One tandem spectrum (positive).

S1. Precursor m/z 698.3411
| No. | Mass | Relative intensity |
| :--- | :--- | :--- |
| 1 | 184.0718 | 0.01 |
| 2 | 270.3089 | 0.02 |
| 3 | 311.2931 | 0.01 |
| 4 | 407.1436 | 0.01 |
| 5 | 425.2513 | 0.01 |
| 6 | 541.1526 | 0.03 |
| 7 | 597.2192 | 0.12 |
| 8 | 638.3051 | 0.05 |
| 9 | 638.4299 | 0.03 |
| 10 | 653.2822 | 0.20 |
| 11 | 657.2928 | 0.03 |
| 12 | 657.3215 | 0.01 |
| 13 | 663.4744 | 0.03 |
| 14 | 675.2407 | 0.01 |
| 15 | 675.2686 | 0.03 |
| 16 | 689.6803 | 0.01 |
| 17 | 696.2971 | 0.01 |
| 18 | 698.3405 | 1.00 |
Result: Fragments: 653.2822 C35H35F2N8O3+, 638.3051 C36H38F2N7O2+, 597.2192 C31H27F2N8O3+, 541.1526 C27H19F2N8O3+. Formula C37H41F2N9O3 ([M+H]+), rings plus double bonds: 21. No structure assigned. Eluted at 223 s.

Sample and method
Organism or sample type: Homo sapiens
Medium: delipidated serum DMEM
Strain: Huh7 Lok cell line
Dose: 200 uM
Time: 24 h
Material: cells
Genotype: GCKR wild type overexpression
Treatment: oleic acid
Method: QTOF positive mode
Dataset: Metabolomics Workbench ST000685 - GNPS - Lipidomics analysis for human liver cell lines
Keywords: Metabolomics Workbench, ST000685, MS analysis
